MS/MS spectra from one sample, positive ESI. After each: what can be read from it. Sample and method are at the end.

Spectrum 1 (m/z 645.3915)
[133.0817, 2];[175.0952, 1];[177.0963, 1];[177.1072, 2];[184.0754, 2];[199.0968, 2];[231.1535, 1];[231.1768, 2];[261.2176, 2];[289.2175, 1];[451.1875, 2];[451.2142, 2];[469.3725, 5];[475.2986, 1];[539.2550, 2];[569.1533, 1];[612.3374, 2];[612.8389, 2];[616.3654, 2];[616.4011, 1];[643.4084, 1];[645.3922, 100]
Unknown. RT = 474 s

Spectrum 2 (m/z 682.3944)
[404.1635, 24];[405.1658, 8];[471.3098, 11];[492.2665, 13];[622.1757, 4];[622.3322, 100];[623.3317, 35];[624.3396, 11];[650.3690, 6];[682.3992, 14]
No confident match or formula. RT = 541 s

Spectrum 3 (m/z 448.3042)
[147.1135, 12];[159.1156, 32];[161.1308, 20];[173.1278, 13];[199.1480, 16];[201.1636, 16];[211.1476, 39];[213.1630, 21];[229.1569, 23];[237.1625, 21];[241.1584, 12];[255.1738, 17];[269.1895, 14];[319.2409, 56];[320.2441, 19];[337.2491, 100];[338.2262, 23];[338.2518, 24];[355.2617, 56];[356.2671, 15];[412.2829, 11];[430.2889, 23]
Ion formula C26H42NO5+; adduct and structure open. Estimated probability 1.00. RT = 420 s.
Peak formulas, by exact mass: m/z 159.1156 C12H15+; m/z 161.1308 C12H17+; m/z 199.1480 C15H19+; m/z 201.1636 C15H21+; m/z 211.1476 C16H19+; m/z 213.1630 C16H21+; m/z 229.1569 C16H21O+; m/z 237.1625 C18H21+; m/z 241.1584 C17H21O+; m/z 255.1738 C18H23O+ (C8H19NO4 lost); m/z 269.1895 C19H25O+ (C7H17NO4 lost); m/z 319.2409 C24H31+ (C2H11NO5 lost); m/z 337.2491 C24H33O+ (C2H9NO4 lost); m/z 355.2617 C24H35O2+ (C2H7NO3 lost); m/z 412.2829 C26H38NO3+ (2 H2O lost); m/z 430.2889 C26H40NO4+ (H2O lost)

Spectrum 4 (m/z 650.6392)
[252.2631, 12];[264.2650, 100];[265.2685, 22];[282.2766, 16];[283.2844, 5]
Lipid: Cer 18:1;O2/24:0 (C42H83NO3, [M+H]+). RT = 577 s.
Peak formulas, by exact mass: m/z 264.2650 C18H34N+; m/z 282.2766 C18H36NO+

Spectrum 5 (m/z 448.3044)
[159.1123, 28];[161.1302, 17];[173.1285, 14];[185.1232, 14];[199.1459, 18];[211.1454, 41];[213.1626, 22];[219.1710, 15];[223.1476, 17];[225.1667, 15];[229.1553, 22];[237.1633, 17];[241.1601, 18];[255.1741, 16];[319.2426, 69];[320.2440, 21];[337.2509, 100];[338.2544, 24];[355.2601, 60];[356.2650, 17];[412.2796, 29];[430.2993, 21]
Ion formula C26H42NO5+; adduct and structure open. Likely class: Steroids and steroid derivatives. Estimated probability 1.00. RT = 470 s.
Peak formulas, by exact mass: m/z 161.1302 C12H17+; m/z 199.1459 C15H19+; m/z 211.1454 C16H19+; m/z 213.1626 C16H21+; m/z 219.1710 C15H23O+; m/z 223.1476 C17H19+; m/z 229.1553 C16H21O+; m/z 237.1633 C18H21+; m/z 255.1741 C18H23O+ (C8H19NO4 lost); m/z 319.2426 C24H31+ (C2H11NO5 lost); m/z 337.2509 C24H33O+ (C2H9NO4 lost); m/z 355.2601 C24H35O2+ (C2H7NO3 lost); m/z 412.2796 C26H38NO3+ (2 H2O lost)

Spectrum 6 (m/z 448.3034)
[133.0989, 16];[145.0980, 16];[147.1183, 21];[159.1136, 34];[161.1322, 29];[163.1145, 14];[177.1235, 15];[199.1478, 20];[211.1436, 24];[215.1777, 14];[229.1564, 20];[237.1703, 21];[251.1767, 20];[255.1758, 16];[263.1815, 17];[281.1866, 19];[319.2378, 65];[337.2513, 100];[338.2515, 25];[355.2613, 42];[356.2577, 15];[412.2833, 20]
Ion formula C26H42NO5+; adduct and structure open. Likely class: Steroids and steroid derivatives. Estimated probability 1.00. RT = 500 s.
Peak formulas, by exact mass: m/z 161.1322 C12H17+; m/z 199.1478 C15H19+; m/z 215.1777 C16H23+; m/z 229.1564 C16H21O+; m/z 237.1703 C11H25O5+; m/z 263.1815 C13H27O5+ (C13H15N lost); m/z 319.2378 C24H31+ (C2H11NO5 lost); m/z 337.2513 C24H33O+ (C2H9NO4 lost); m/z 355.2613 C24H35O2+ (C2H7NO3 lost); m/z 356.2577 C23H34NO2+ (C3H8O3 lost); m/z 412.2833 C26H38NO3+ (2 H2O lost)

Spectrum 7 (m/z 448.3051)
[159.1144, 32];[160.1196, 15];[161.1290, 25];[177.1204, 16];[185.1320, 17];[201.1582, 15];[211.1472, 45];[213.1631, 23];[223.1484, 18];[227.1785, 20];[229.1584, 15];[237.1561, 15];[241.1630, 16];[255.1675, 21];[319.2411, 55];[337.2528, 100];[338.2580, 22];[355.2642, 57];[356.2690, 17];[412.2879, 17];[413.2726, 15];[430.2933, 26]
Ion formula C26H42NO5+; adduct and structure open. Estimated probability 1.00. RT = 533 s.
Peak formulas, by exact mass: m/z 185.1320 C14H17+; m/z 211.1472 C16H19+; m/z 213.1631 C16H21+; m/z 223.1484 C17H19+; m/z 227.1785 C17H23+; m/z 229.1584 C16H21O+; m/z 319.2411 C24H31+ (C2H11NO5 lost); m/z 337.2528 C24H33O+ (C2H9NO4 lost); m/z 355.2642 C24H35O2+ (C2H7NO3 lost); m/z 430.2933 C26H40NO4+ (H2O lost)

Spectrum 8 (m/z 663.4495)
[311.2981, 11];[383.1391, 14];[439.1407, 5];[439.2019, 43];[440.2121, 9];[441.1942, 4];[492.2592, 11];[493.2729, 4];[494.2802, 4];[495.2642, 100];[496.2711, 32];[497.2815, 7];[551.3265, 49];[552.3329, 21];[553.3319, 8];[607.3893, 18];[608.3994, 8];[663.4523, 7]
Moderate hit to Tris(2,4-di-tert-butylphenyl)phosphate, CC(C)(C)c1ccc(OP(=O)(Oc2ccc(C(C)(C)C)cc2C(C)(C)C)Oc2ccc(C(C)(C)C)cc2C(C)(C)C)c(C(C)(C)C)c1; C42H63O4P as [M+H]+. The formula is firmer than the structure. RT = 593 s.
Peak formulas, by exact mass: m/z 383.1391 C22H24O4P+; m/z 439.2019 C26H32O4P+; m/z 495.2642 C30H40O4P+ (C12H24 lost); m/z 551.3265 C34H48O4P+ (C8H16 lost); m/z 607.3893 C38H56O4P+ (C4H8 lost); m/z 663.4523 precursor

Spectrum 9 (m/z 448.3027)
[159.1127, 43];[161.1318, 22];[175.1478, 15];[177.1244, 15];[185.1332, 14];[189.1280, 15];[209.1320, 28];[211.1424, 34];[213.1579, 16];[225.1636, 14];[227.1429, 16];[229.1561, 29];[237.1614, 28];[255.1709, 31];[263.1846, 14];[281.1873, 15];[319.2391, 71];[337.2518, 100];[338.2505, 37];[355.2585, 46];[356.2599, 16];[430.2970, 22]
Ion formula C26H42NO5+; adduct and structure open. Estimated probability 1.00. RT = 532 s.
Peak formulas, by exact mass: m/z 161.1318 C12H17+; m/z 175.1478 C13H19+; m/z 185.1332 C14H17+; m/z 189.1280 C13H17O+; m/z 209.1320 C16H17+; m/z 225.1636 C17H21+; m/z 227.1429 C16H19O+; m/z 229.1561 C16H21O+; m/z 237.1614 C18H21+; m/z 255.1709 C18H23O+ (C8H19NO4 lost); m/z 263.1846 C13H27O5+ (C13H15N lost); m/z 319.2391 C24H31+ (C2H11NO5 lost); m/z 337.2518 C24H33O+ (C2H9NO4 lost); m/z 355.2585 C24H35O2+ (C2H7NO3 lost); m/z 430.2970 C26H40NO4+ (H2O lost)

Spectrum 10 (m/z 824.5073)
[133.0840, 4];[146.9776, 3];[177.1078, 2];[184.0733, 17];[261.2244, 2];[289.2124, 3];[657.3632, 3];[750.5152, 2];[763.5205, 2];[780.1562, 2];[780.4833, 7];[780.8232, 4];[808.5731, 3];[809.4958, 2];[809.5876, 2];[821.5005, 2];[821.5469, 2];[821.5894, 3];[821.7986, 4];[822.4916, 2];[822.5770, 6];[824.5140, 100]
No confident match or formula. RT = 513 s

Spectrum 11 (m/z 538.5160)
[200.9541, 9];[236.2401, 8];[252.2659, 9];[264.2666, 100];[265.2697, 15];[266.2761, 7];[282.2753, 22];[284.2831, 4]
Fragments are those of a ceramide. Mass fits Cer 18:1;O2/16:0, C34H67NO3, as [M+H]+. RT = 567 s.
Peak formulas, by exact mass: m/z 252.2659 C17H34N+; m/z 264.2666 C18H34N+; m/z 282.2753 C18H36NO+

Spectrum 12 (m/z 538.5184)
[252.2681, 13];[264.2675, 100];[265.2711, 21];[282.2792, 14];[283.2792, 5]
Lipid: Cer 18:1;O2/16:0 (C34H67NO3, [M+H]+). RT = 564 s.
Peak formulas, by exact mass: m/z 252.2681 C17H34N+; m/z 264.2675 C18H34N+; m/z 282.2792 C18H36NO+

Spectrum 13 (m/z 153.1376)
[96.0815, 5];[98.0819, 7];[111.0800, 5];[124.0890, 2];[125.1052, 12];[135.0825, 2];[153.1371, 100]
Ion formula C9H17N2+; adduct and structure open. Estimated probability 0.92. RT = 588 s.
Peak formulas, by exact mass: m/z 96.0815 C6H10N+ (C3H7N lost); m/z 125.1052 C7H13N2+ (C2H4 lost); m/z 153.1371 precursor

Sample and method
Source given for the study: animalia
Mass spectrometer: maXis
Preparation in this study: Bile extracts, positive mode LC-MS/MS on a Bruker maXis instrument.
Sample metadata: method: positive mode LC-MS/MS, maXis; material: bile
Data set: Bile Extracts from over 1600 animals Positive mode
Tags: Bile Acids, Animals, Bile Salts
Repository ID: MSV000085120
